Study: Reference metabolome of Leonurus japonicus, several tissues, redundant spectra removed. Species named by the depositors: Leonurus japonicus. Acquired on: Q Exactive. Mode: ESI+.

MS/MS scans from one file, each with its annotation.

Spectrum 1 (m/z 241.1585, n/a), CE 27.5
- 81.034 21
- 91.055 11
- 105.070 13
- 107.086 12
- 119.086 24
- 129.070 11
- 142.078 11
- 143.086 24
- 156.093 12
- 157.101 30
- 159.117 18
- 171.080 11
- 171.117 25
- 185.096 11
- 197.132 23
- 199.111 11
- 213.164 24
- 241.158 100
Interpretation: The ion is C17H21O+.
Peak formulas, by exact mass: 81.034 C5H5O+ (loss of C12H16); 91.055 C7H7+ (loss of C10H14O); 105.070 C8H9+ (loss of C9H12O); 107.086 C8H11+ (loss of C9H10O); 119.086 C9H11+ (loss of C8H10O); 129.070 C10H9+ (loss of C7H12O); 142.078 C11H10+•; 143.086 C11H11+ (loss of C6H10O); 156.093 C12H12+•; 157.101 C12H13+ (loss of C5H8O); 159.117 C12H15+ (loss of C5H6O); 171.080 C12H11O+ (loss of C5H10); 171.117 C13H15+ (loss of C4H6O); 185.096 C13H13O+ (loss of C4H8); 197.132 C15H17+ (loss of C2H4O); 199.111 C14H15O+ (loss of C3H6); 213.164 C16H21+ (loss of CO); 241.158 C17H21O+ (precursor)

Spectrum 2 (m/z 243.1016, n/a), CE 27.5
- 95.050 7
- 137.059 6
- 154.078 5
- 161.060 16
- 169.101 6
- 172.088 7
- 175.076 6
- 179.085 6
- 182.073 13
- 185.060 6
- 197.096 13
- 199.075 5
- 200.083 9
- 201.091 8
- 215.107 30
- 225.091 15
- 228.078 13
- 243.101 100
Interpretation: The ion is C15H15O3+.
Peak formulas, by exact mass: 95.050 C6H7O+ (loss of C9H8O2); 137.059 C8H9O2+ (loss of C7H6O); 154.078 C12H10+•; 161.060 C10H9O2+ (loss of C5H6O); 169.101 C13H13+ (loss of C2H2O3); 172.088 C12H12O+•; 175.076 C11H11O2+ (loss of C4H4O); 179.085 C14H11+ (loss of CH2O2 + H2O); 182.073 C13H10O+•; 185.060 C12H9O2+ (loss of C3H6O); 197.096 C14H13O+ (loss of CH2O2); 199.075 C13H11O2+ (loss of C2H4O); 200.083 C13H12O2+•; 201.091 C13H13O2+ (loss of C2H2O); 215.107 C14H15O2+ (loss of CO); 225.091 C15H13O2+ (loss of H2O); 228.078 C14H12O3+•; 243.101 C15H15O3+ (precursor)

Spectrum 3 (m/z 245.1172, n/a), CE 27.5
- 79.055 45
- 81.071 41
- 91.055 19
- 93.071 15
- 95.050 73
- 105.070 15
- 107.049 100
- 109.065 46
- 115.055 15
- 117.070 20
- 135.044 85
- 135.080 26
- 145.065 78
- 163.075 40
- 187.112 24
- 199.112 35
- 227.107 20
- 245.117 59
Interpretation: The ion is C15H17O3+.
Peak formulas, by exact mass: 79.055 C6H7+ (loss of C9H10O3); 81.071 C6H9+ (loss of C9H8O3); 91.055 C7H7+ (loss of C8H10O3); 93.071 C7H9+ (loss of C8H8O3); 95.050 C6H7O+ (loss of C9H10O2); 105.070 C8H9+ (loss of C7H8O3); 107.049 C7H7O+ (loss of C8H10O2); 109.065 C7H9O+ (loss of C8H8O2); 115.055 C9H7+ (loss of C6H10O3); 117.070 C9H9+ (loss of C6H8O3); 135.044 C8H7O2+ (loss of C7H10O); 135.080 C9H11O+ (loss of C6H6O2); 145.065 C10H9O+ (loss of C5H8O2); 163.075 C10H11O2+ (loss of C5H6O); 187.112 C13H15O+ (loss of C2H2O2); 199.112 C14H15O+ (loss of CH2O2); 227.107 C15H15O2+ (loss of H2O); 245.117 C15H17O3+ (precursor)

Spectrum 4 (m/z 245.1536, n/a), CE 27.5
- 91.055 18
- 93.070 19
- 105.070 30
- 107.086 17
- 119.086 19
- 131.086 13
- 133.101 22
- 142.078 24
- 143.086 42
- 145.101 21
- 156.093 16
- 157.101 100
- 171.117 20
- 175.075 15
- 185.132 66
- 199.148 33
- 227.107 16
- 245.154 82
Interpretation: The ion is C16H21O2+.
Peak formulas, by exact mass: 91.055 C7H7+ (loss of C9H14O2); 93.070 C7H9+ (loss of C9H12O2); 105.070 C8H9+ (loss of C8H12O2); 107.086 C8H11+ (loss of C8H10O2); 119.086 C9H11+ (loss of C7H10O2); 131.086 C10H11+ (loss of C6H10O2); 133.101 C10H13+ (loss of C6H8O2); 142.078 C11H10+•; 143.086 C11H11+ (loss of C5H10O2); 145.101 C11H13+ (loss of C5H8O2); 156.093 C12H12+•; 157.101 C12H13+ (loss of C4H8O2); 171.117 C13H15+ (loss of C3H6O2); 175.075 C11H11O2+ (loss of C5H10); 185.132 C14H17+ (loss of C2H4O2); 199.148 C15H19+ (loss of CH2O2); 245.154 C16H21O2+ (precursor)

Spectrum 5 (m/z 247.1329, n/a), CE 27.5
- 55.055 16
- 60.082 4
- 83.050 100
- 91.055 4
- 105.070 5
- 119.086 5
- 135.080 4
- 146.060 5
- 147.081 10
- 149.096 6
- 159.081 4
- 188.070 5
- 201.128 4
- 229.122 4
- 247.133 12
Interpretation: The ion is C15H19O3+.
Peak formulas, by exact mass: 55.055 C4H7+ (loss of C11H12O3); 83.050 C5H7O+ (loss of C10H12O2); 105.070 C8H9+ (loss of C7H10O3); 119.086 C9H11+ (loss of C6H8O3); 147.081 C10H11O+ (loss of C5H8O2); 149.096 C10H13O+ (loss of C5H6O2); 201.128 C14H17O+ (loss of CH2O2); 247.133 C15H19O3+ (precursor)

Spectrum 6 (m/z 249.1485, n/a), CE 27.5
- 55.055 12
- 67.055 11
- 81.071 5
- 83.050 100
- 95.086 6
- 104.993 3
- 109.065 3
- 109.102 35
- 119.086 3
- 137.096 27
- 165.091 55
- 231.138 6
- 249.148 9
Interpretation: The ion is C15H21O3+.
Peak formulas, by exact mass: 55.055 C4H7+ (loss of C11H14O3); 67.055 C5H7+ (loss of C10H14O3); 81.071 C6H9+ (loss of C9H12O3); 83.050 C5H7O+ (loss of C10H14O2); 95.086 C7H11+ (loss of C8H10O3); 109.102 C8H13+ (loss of C7H8O3); 137.096 C9H13O+ (loss of C6H8O2); 165.091 C10H13O2+ (loss of C5H8O); 231.138 C15H19O2+ (loss of H2O); 249.148 C15H21O3+ (precursor)

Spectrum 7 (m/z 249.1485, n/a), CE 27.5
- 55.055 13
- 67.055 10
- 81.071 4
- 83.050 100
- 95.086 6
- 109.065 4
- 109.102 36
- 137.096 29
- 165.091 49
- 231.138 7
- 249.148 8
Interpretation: The ion is C15H21O3+.
Peak formulas, by exact mass: 55.055 C4H7+ (loss of C11H14O3); 67.055 C5H7+ (loss of C10H14O3); 81.071 C6H9+ (loss of C9H12O3); 83.050 C5H7O+ (loss of C10H14O2); 95.086 C7H11+ (loss of C8H10O3); 109.102 C8H13+ (loss of C7H8O3); 137.096 C9H13O+ (loss of C6H8O2); 165.091 C10H13O2+ (loss of C5H8O); 231.138 C15H19O2+ (loss of H2O); 249.148 C15H21O3+ (precursor)

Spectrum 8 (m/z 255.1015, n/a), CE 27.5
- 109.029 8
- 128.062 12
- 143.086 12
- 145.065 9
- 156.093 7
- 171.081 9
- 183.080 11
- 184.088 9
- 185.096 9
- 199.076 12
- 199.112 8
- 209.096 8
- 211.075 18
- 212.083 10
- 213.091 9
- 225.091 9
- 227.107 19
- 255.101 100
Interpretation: The ion is C16H15O3+.
Peak formulas, by exact mass: 109.029 C6H5O2+ (loss of C10H10O); 128.062 C10H8+•; 143.086 C11H11+ (loss of C5H4O3); 145.065 C10H9O+ (loss of C6H6O2); 156.093 C12H12+•; 171.081 C12H11O+ (loss of C4H4O2); 183.080 C13H11O+ (loss of C3H4O2); 184.088 C13H12O+•; 185.096 C13H13O+ (loss of C3H2O2); 199.076 C13H11O2+ (loss of C3H4O); 199.112 C14H15O+ (loss of C2O2); 209.096 C15H13O+ (loss of CH2O2); 211.075 C14H11O2+ (loss of C2H4O); 212.083 C14H12O2+•; 213.091 C14H13O2+ (loss of C2H2O); 225.091 C15H13O2+ (loss of CH2O); 227.107 C15H15O2+ (loss of CO); 255.101 C16H15O3+ (precursor)

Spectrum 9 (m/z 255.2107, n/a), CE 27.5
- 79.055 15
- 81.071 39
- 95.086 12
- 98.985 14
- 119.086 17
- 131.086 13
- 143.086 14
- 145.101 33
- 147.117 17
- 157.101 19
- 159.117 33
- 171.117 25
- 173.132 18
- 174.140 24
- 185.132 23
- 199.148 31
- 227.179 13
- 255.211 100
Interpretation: The ion is C19H27+. Likely class: Steroids and steroid derivatives.
Peak formulas, by exact mass: 79.055 C6H7+ (loss of C13H20); 81.071 C6H9+ (loss of C13H18); 95.086 C7H11+ (loss of C12H16); 119.086 C9H11+ (loss of C10H16); 131.086 C10H11+ (loss of C9H16); 143.086 C11H11+ (loss of C8H16); 145.101 C11H13+ (loss of C8H14); 147.117 C11H15+ (loss of C8H12); 157.101 C12H13+ (loss of C7H14); 159.117 C12H15+ (loss of C7H12); 171.117 C13H15+ (loss of C6H12); 173.132 C13H17+ (loss of C6H10); 174.140 C13H18+•; 185.132 C14H17+ (loss of C5H10); 199.148 C15H19+ (loss of C4H8); 227.179 C17H23+ (loss of C2H4); 255.211 C19H27+ (precursor)
Candidates for C19H30O2 [M+H-2H2O]+, with the chance of each: CC12C=CCC1C1C(O)CC3CC(O)CCC3(C)C1CC2 0.10; something else 0.90

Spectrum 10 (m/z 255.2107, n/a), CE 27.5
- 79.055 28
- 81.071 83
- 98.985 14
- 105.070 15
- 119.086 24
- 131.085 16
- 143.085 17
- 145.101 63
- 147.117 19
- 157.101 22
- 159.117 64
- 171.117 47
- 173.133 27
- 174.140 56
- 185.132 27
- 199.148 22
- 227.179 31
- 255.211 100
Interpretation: The ion is C19H27+.
Peak formulas, by exact mass: 79.055 C6H7+ (loss of C13H20); 81.071 C6H9+ (loss of C13H18); 105.070 C8H9+ (loss of C11H18); 119.086 C9H11+ (loss of C10H16); 131.085 C10H11+ (loss of C9H16); 143.085 C11H11+ (loss of C8H16); 145.101 C11H13+ (loss of C8H14); 147.117 C11H15+ (loss of C8H12); 157.101 C12H13+ (loss of C7H14); 159.117 C12H15+ (loss of C7H12); 171.117 C13H15+ (loss of C6H12); 173.133 C13H17+ (loss of C6H10); 174.140 C13H18+•; 185.132 C14H17+ (loss of C5H10); 199.148 C15H19+ (loss of C4H8); 227.179 C17H23+ (loss of C2H4); 255.211 C19H27+ (precursor)

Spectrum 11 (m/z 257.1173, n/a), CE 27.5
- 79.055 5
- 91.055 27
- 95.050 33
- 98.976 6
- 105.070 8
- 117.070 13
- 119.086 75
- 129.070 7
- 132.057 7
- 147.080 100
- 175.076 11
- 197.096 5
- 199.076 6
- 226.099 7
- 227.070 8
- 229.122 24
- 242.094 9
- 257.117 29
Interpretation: The ion is C16H17O3+.
Peak formulas, by exact mass: 79.055 C6H7+ (loss of C10H10O3); 91.055 C7H7+ (loss of C9H10O3); 95.050 C6H7O+ (loss of C10H10O2); 105.070 C8H9+ (loss of C8H8O3); 117.070 C9H9+ (loss of C7H8O3); 119.086 C9H11+ (loss of C7H6O3); 129.070 C10H9+ (loss of C6H8O3); 147.080 C10H11O+ (loss of C6H6O2); 175.076 C11H11O2+ (loss of C5H6O); 197.096 C14H13O+ (loss of C2H4O2); 199.076 C13H11O2+ (loss of C3H6O); 227.070 C14H11O3+ (loss of C2H6); 229.122 C15H17O2+ (loss of CO); 257.117 C16H17O3+ (precursor)

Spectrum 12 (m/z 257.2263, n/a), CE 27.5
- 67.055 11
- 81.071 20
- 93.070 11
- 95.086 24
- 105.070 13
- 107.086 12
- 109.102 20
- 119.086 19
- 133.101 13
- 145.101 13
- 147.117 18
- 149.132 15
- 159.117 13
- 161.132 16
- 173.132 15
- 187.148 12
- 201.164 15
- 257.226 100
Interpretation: The ion is C19H29+.
Peak formulas, by exact mass: 67.055 C5H7+ (loss of C14H22); 81.071 C6H9+ (loss of C13H20); 93.070 C7H9+ (loss of C12H20); 95.086 C7H11+ (loss of C12H18); 105.070 C8H9+ (loss of C11H20); 107.086 C8H11+ (loss of C11H18); 109.102 C8H13+ (loss of C11H16); 119.086 C9H11+ (loss of C10H18); 133.101 C10H13+ (loss of C9H16); 145.101 C11H13+ (loss of C8H16); 147.117 C11H15+ (loss of C8H14); 149.132 C11H17+ (loss of C8H12); 159.117 C12H15+ (loss of C7H14); 161.132 C12H17+ (loss of C7H12); 173.132 C13H17+ (loss of C6H12); 187.148 C14H19+ (loss of C5H10); 201.164 C15H21+ (loss of C4H8); 257.226 C19H29+ (precursor)

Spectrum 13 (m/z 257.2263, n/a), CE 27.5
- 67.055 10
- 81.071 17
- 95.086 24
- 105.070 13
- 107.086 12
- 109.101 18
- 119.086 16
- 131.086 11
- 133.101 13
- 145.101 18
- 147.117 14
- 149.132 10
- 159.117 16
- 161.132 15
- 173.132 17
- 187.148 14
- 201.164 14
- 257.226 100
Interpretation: The ion is C19H29+.
Peak formulas, by exact mass: 67.055 C5H7+ (loss of C14H22); 81.071 C6H9+ (loss of C13H20); 95.086 C7H11+ (loss of C12H18); 105.070 C8H9+ (loss of C11H20); 107.086 C8H11+ (loss of C11H18); 109.101 C8H13+ (loss of C11H16); 119.086 C9H11+ (loss of C10H18); 131.086 C10H11+ (loss of C9H18); 133.101 C10H13+ (loss of C9H16); 145.101 C11H13+ (loss of C8H16); 147.117 C11H15+ (loss of C8H14); 149.132 C11H17+ (loss of C8H12); 159.117 C12H15+ (loss of C7H14); 161.132 C12H17+ (loss of C7H12); 173.132 C13H17+ (loss of C6H12); 187.148 C14H19+ (loss of C5H10); 201.164 C15H21+ (loss of C4H8); 257.226 C19H29+ (precursor)
Candidates, with the chance of each: Androstane-3,17-diol, CC12CCC3C(CCC4CC(O)CCC43C)C1CCC2O as [M+H-2H2O]+ 0.16; CC12CCCC1C1CC=C3CC(O)CCC3(C)C1CC2 as [M+H-H2O]+ 0.09; CC12CCCC=C1CCC1C2CCC2(C)C(O)CCC12 as [M+H-H2O]+ 0.09; something else 0.66

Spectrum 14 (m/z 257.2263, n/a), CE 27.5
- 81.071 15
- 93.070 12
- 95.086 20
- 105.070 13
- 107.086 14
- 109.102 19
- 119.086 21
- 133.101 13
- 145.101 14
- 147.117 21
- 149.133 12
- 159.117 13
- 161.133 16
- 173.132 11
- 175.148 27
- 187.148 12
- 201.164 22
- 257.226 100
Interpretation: The ion is C19H29+.
Peak formulas, by exact mass: 81.071 C6H9+ (loss of C13H20); 93.070 C7H9+ (loss of C12H20); 95.086 C7H11+ (loss of C12H18); 105.070 C8H9+ (loss of C11H20); 107.086 C8H11+ (loss of C11H18); 109.102 C8H13+ (loss of C11H16); 119.086 C9H11+ (loss of C10H18); 133.101 C10H13+ (loss of C9H16); 145.101 C11H13+ (loss of C8H16); 147.117 C11H15+ (loss of C8H14); 149.133 C11H17+ (loss of C8H12); 159.117 C12H15+ (loss of C7H14); 161.133 C12H17+ (loss of C7H12); 173.132 C13H17+ (loss of C6H12); 175.148 C13H19+ (loss of C6H10); 187.148 C14H19+ (loss of C5H10); 201.164 C15H21+ (loss of C4H8); 257.226 C19H29+ (precursor)

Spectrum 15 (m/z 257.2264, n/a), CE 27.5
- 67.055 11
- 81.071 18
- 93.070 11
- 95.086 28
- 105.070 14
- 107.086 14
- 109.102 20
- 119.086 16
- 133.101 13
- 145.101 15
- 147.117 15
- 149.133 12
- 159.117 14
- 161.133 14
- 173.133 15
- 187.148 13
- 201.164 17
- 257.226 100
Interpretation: The ion is C19H29+.
Peak formulas, by exact mass: 67.055 C5H7+ (loss of C14H22); 81.071 C6H9+ (loss of C13H20); 93.070 C7H9+ (loss of C12H20); 95.086 C7H11+ (loss of C12H18); 105.070 C8H9+ (loss of C11H20); 107.086 C8H11+ (loss of C11H18); 109.102 C8H13+ (loss of C11H16); 119.086 C9H11+ (loss of C10H18); 133.101 C10H13+ (loss of C9H16); 145.101 C11H13+ (loss of C8H16); 147.117 C11H15+ (loss of C8H14); 149.133 C11H17+ (loss of C8H12); 159.117 C12H15+ (loss of C7H14); 161.133 C12H17+ (loss of C7H12); 173.133 C13H17+ (loss of C6H12); 187.148 C14H19+ (loss of C5H10); 201.164 C15H21+ (loss of C4H8); 257.226 C19H29+ (precursor)

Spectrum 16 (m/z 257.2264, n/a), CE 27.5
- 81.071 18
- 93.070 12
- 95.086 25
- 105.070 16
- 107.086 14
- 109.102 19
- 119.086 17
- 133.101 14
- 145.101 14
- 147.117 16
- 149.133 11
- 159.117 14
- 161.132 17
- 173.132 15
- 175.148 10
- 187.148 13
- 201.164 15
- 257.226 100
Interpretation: The ion is C19H29+.
Peak formulas, by exact mass: 81.071 C6H9+ (loss of C13H20); 93.070 C7H9+ (loss of C12H20); 95.086 C7H11+ (loss of C12H18); 105.070 C8H9+ (loss of C11H20); 107.086 C8H11+ (loss of C11H18); 109.102 C8H13+ (loss of C11H16); 119.086 C9H11+ (loss of C10H18); 133.101 C10H13+ (loss of C9H16); 145.101 C11H13+ (loss of C8H16); 147.117 C11H15+ (loss of C8H14); 149.133 C11H17+ (loss of C8H12); 159.117 C12H15+ (loss of C7H14); 161.132 C12H17+ (loss of C7H12); 173.132 C13H17+ (loss of C6H12); 175.148 C13H19+ (loss of C6H10); 187.148 C14H19+ (loss of C5H10); 201.164 C15H21+ (loss of C4H8); 257.226 C19H29+ (precursor)

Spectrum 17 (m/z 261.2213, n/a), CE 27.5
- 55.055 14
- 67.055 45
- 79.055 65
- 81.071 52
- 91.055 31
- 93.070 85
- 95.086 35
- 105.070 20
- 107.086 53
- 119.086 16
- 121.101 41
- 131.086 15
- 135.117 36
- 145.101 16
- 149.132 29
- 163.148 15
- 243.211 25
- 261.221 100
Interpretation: The ion is C18H29O+.
Peak formulas, by exact mass: 55.055 C4H7+; 67.055 C5H7+ (loss of C13H22O); 79.055 C6H7+ (loss of C12H22O); 81.071 C6H9+ (loss of C12H20O); 91.055 C7H7+ (loss of C11H22O); 93.070 C7H9+ (loss of C11H20O); 95.086 C7H11+ (loss of C11H18O); 105.070 C8H9+ (loss of C10H20O); 107.086 C8H11+ (loss of C10H18O); 119.086 C9H11+ (loss of C9H18O); 121.101 C9H13+ (loss of C9H16O); 131.086 C10H11+ (loss of C8H18O); 135.117 C10H15+ (loss of C8H14O); 145.101 C11H13+ (loss of C7H16O); 149.132 C11H17+ (loss of C7H12O); 163.148 C12H19+ (loss of C6H10O); 243.211 C18H27+ (loss of H2O); 261.221 C18H29O+ (precursor)

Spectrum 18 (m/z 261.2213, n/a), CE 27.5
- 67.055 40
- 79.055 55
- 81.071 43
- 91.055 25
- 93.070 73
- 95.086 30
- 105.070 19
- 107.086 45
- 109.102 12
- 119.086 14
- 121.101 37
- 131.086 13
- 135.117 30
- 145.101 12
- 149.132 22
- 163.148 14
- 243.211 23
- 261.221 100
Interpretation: The ion is C18H29O+.
Peak formulas, by exact mass: 67.055 C5H7+ (loss of C13H22O); 79.055 C6H7+ (loss of C12H22O); 81.071 C6H9+ (loss of C12H20O); 91.055 C7H7+ (loss of C11H22O); 93.070 C7H9+ (loss of C11H20O); 95.086 C7H11+ (loss of C11H18O); 105.070 C8H9+ (loss of C10H20O); 107.086 C8H11+ (loss of C10H18O); 109.102 C8H13+ (loss of C10H16O); 119.086 C9H11+ (loss of C9H18O); 121.101 C9H13+ (loss of C9H16O); 131.086 C10H11+ (loss of C8H18O); 135.117 C10H15+ (loss of C8H14O); 145.101 C11H13+ (loss of C7H16O); 149.132 C11H17+ (loss of C7H12O); 163.148 C12H19+ (loss of C6H10O); 243.211 C18H27+ (loss of H2O); 261.221 C18H29O+ (precursor)

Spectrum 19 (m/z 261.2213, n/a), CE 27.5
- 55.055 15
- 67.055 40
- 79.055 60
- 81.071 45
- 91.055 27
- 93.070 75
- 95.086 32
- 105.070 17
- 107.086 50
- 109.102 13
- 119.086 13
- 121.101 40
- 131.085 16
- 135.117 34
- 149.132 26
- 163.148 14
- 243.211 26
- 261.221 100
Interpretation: The ion is C18H29O+.
Peak formulas, by exact mass: 55.055 C4H7+; 67.055 C5H7+ (loss of C13H22O); 79.055 C6H7+ (loss of C12H22O); 81.071 C6H9+ (loss of C12H20O); 91.055 C7H7+ (loss of C11H22O); 93.070 C7H9+ (loss of C11H20O); 95.086 C7H11+ (loss of C11H18O); 105.070 C8H9+ (loss of C10H20O); 107.086 C8H11+ (loss of C10H18O); 109.102 C8H13+ (loss of C10H16O); 119.086 C9H11+ (loss of C9H18O); 121.101 C9H13+ (loss of C9H16O); 131.085 C10H11+ (loss of C8H18O); 135.117 C10H15+ (loss of C8H14O); 149.132 C11H17+ (loss of C7H12O); 163.148 C12H19+ (loss of C6H10O); 243.211 C18H27+ (loss of H2O); 261.221 C18H29O+ (precursor)

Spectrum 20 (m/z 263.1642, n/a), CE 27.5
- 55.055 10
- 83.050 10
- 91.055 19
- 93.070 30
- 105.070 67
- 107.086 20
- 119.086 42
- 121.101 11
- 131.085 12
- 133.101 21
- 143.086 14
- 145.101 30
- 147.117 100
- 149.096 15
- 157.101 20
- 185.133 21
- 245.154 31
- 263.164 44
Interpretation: The ion is C16H23O3+.
Peak formulas, by exact mass: 55.055 C4H7+; 83.050 C5H7O+ (loss of C11H16O2); 91.055 C7H7+ (loss of C9H16O3); 93.070 C7H9+ (loss of C9H14O3); 105.070 C8H9+ (loss of C8H14O3); 107.086 C8H11+ (loss of C8H12O3); 119.086 C9H11+ (loss of C7H12O3); 121.101 C9H13+ (loss of C7H10O3); 131.085 C10H11+ (loss of C6H12O3); 133.101 C10H13+ (loss of C6H10O3); 143.086 C11H11+ (loss of C5H12O3); 145.101 C11H13+ (loss of C5H10O3); 147.117 C11H15+ (loss of C5H8O3); 149.096 C10H13O+ (loss of C6H10O2); 157.101 C12H13+ (loss of C4H10O3); 185.133 C14H17+ (loss of C2H6O3); 245.154 C16H21O2+ (loss of H2O); 263.164 C16H23O3+ (precursor)

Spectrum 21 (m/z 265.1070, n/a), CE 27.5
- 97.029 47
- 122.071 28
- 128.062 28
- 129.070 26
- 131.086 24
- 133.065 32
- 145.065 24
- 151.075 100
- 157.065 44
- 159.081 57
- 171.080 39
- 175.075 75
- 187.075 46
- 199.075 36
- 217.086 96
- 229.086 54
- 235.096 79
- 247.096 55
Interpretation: Level 4: C14H17O5+.
Peak formulas, by exact mass: 97.029 C5H5O2+ (loss of C9H12O3); 128.062 C10H8+•; 129.070 C10H9+ (loss of C4H8O5); 131.086 C10H11+ (loss of C4H6O5); 133.065 C9H9O+ (loss of C5H8O4); 145.065 C10H9O+ (loss of C4H8O4); 151.075 C9H11O2+ (loss of C5H6O3); 157.065 C11H9O+ (loss of C3H8O4); 159.081 C11H11O+ (loss of C3H6O4); 171.080 C12H11O+ (loss of C2H6O4); 175.075 C11H11O2+ (loss of C3H6O3); 187.075 C12H11O2+ (loss of C2H6O3); 199.075 C13H11O2+ (loss of CH6O3); 217.086 C13H13O3+ (loss of CH4O2); 229.086 C14H13O3+ (loss of 2 H2O); 235.096 C13H15O4+ (loss of CH2O); 247.096 C14H15O4+ (loss of H2O)

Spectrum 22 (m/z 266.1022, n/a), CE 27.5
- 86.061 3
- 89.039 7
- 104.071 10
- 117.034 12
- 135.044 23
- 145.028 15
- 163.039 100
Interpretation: The ion is C13H16NO5+.
Peak formulas, by exact mass: 89.039 C7H5+ (loss of C6H11NO5); 104.071 C4H10NO2+ (loss of C9H6O3); 117.034 C8H5O+ (loss of C5H11NO4); 135.044 C8H7O2+ (loss of C5H9NO3); 145.028 C9H5O2+ (loss of C4H11NO3); 163.039 C9H7O3+ (loss of C4H9NO2)

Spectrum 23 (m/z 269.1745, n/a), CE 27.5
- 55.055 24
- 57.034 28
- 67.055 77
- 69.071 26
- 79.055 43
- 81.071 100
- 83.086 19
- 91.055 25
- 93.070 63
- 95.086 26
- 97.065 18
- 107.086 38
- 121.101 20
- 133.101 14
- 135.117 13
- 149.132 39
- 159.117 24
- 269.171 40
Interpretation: The ion is C15H25O4+.
Peak formulas, by exact mass: 55.055 C4H7+; 57.034 C3H5O+; 67.055 C5H7+; 69.071 C5H9+; 79.055 C6H7+ (loss of C9H18O4); 81.071 C6H9+ (loss of C9H16O4); 83.086 C6H11+ (loss of C9H14O4); 91.055 C7H7+ (loss of C8H18O4); 93.070 C7H9+ (loss of C8H16O4); 95.086 C7H11+ (loss of C8H14O4); 97.065 C6H9O+ (loss of C9H16O3); 107.086 C8H11+ (loss of C7H14O4); 121.101 C9H13+ (loss of C6H12O4); 133.101 C10H13+ (loss of C5H12O4); 135.117 C10H15+ (loss of C5H10O4); 149.132 C11H17+ (loss of C4H8O4); 159.117 C12H15+ (loss of C3H10O4)

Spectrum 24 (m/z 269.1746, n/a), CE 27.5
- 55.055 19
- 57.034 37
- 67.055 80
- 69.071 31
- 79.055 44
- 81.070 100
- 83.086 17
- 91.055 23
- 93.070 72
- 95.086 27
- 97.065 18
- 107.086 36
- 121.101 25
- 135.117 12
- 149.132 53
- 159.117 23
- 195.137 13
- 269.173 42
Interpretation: The ion is C15H25O4+.
Peak formulas, by exact mass: 55.055 C4H7+; 57.034 C3H5O+; 67.055 C5H7+; 69.071 C5H9+; 79.055 C6H7+ (loss of C9H18O4); 81.070 C6H9+ (loss of C9H16O4); 83.086 C6H11+ (loss of C9H14O4); 91.055 C7H7+ (loss of C8H18O4); 93.070 C7H9+ (loss of C8H16O4); 95.086 C7H11+ (loss of C8H14O4); 97.065 C6H9O+ (loss of C9H16O3); 107.086 C8H11+ (loss of C7H14O4); 121.101 C9H13+ (loss of C6H12O4); 135.117 C10H15+ (loss of C5H10O4); 149.132 C11H17+ (loss of C4H8O4); 159.117 C12H15+ (loss of C3H10O4); 195.137 C12H19O2+ (loss of C3H6O2); 269.173 C15H25O4+ (precursor)

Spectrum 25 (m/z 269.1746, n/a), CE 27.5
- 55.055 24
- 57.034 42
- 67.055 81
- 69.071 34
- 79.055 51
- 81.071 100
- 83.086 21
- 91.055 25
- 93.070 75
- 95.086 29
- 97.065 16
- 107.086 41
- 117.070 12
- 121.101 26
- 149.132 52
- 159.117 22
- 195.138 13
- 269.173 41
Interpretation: The ion is C15H25O4+.
Peak formulas, by exact mass: 55.055 C4H7+; 57.034 C3H5O+; 67.055 C5H7+; 69.071 C5H9+; 79.055 C6H7+ (loss of C9H18O4); 81.071 C6H9+ (loss of C9H16O4); 83.086 C6H11+ (loss of C9H14O4); 91.055 C7H7+ (loss of C8H18O4); 93.070 C7H9+ (loss of C8H16O4); 95.086 C7H11+ (loss of C8H14O4); 97.065 C6H9O+ (loss of C9H16O3); 107.086 C8H11+ (loss of C7H14O4); 117.070 C9H9+ (loss of C6H16O4); 121.101 C9H13+ (loss of C6H12O4); 149.132 C11H17+ (loss of C4H8O4); 159.117 C12H15+ (loss of C3H10O4); 195.138 C12H19O2+ (loss of C3H6O2); 269.173 C15H25O4+ (precursor)

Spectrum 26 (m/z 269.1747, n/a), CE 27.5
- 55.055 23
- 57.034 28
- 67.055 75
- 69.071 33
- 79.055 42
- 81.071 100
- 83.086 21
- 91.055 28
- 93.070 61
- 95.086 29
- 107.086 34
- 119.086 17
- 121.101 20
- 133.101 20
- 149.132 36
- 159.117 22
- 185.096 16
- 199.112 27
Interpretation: The ion is C15H25O4+.
Peak formulas, by exact mass: 55.055 C4H7+; 57.034 C3H5O+; 67.055 C5H7+; 69.071 C5H9+; 79.055 C6H7+ (loss of C9H18O4); 81.071 C6H9+ (loss of C9H16O4); 83.086 C6H11+ (loss of C9H14O4); 91.055 C7H7+ (loss of C8H18O4); 93.070 C7H9+ (loss of C8H16O4); 95.086 C7H11+ (loss of C8H14O4); 107.086 C8H11+ (loss of C7H14O4); 119.086 C9H11+ (loss of C6H14O4); 121.101 C9H13+ (loss of C6H12O4); 133.101 C10H13+ (loss of C5H12O4); 149.132 C11H17+ (loss of C4H8O4); 159.117 C12H15+ (loss of C3H10O4); 185.096 C13H13O+ (loss of C2H12O3); 199.112 C14H15O+ (loss of CH10O3)

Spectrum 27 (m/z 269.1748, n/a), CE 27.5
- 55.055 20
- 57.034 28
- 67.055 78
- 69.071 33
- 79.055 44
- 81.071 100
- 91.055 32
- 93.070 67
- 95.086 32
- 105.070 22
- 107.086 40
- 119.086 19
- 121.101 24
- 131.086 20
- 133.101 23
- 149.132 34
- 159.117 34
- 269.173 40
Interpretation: The ion is C15H25O4+.
Peak formulas, by exact mass: 55.055 C4H7+; 57.034 C3H5O+; 67.055 C5H7+; 69.071 C5H9+; 79.055 C6H7+ (loss of C9H18O4); 81.071 C6H9+ (loss of C9H16O4); 91.055 C7H7+ (loss of C8H18O4); 93.070 C7H9+ (loss of C8H16O4); 95.086 C7H11+ (loss of C8H14O4); 105.070 C8H9+ (loss of C7H16O4); 107.086 C8H11+ (loss of C7H14O4); 119.086 C9H11+ (loss of C6H14O4); 121.101 C9H13+ (loss of C6H12O4); 131.086 C10H11+ (loss of C5H14O4); 133.101 C10H13+ (loss of C5H12O4); 149.132 C11H17+ (loss of C4H8O4); 159.117 C12H15+ (loss of C3H10O4); 269.173 C15H25O4+ (precursor)

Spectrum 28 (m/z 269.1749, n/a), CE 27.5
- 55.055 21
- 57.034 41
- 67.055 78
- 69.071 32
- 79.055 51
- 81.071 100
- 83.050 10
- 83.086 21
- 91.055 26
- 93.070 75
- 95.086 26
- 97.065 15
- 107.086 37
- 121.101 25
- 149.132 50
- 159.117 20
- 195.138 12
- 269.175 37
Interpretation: The ion is C15H25O4+.
Peak formulas, by exact mass: 55.055 C4H7+; 57.034 C3H5O+; 67.055 C5H7+; 69.071 C5H9+; 79.055 C6H7+ (loss of C9H18O4); 81.071 C6H9+ (loss of C9H16O4); 83.050 C5H7O+ (loss of C10H18O3); 83.086 C6H11+ (loss of C9H14O4); 91.055 C7H7+ (loss of C8H18O4); 93.070 C7H9+ (loss of C8H16O4); 95.086 C7H11+ (loss of C8H14O4); 97.065 C6H9O+ (loss of C9H16O3); 107.086 C8H11+ (loss of C7H14O4); 121.101 C9H13+ (loss of C6H12O4); 149.132 C11H17+ (loss of C4H8O4); 159.117 C12H15+ (loss of C3H10O4); 195.138 C12H19O2+ (loss of C3H6O2); 269.175 C15H25O4+ (precursor)

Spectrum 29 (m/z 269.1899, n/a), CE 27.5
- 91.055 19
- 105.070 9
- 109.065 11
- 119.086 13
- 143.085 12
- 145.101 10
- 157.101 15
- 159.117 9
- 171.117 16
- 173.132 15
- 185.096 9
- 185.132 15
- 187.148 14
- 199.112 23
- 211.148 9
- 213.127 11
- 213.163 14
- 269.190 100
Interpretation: The ion is C19H25O+.
Peak formulas, by exact mass: 91.055 C7H7+ (loss of C12H18O); 105.070 C8H9+ (loss of C11H16O); 109.065 C7H9O+ (loss of C12H16); 119.086 C9H11+ (loss of C10H14O); 143.085 C11H11+ (loss of C8H14O); 145.101 C11H13+ (loss of C8H12O); 157.101 C12H13+ (loss of C7H12O); 159.117 C12H15+ (loss of C7H10O); 171.117 C13H15+ (loss of C6H10O); 173.132 C13H17+ (loss of C6H8O); 185.096 C13H13O+ (loss of C6H12); 185.132 C14H17+ (loss of C5H8O); 187.148 C14H19+ (loss of C5H6O); 199.112 C14H15O+ (loss of C5H10); 211.148 C16H19+ (loss of C3H6O); 213.127 C15H17O+ (loss of C4H8); 213.163 C16H21+ (loss of C3H4O); 269.190 C19H25O+ (precursor)
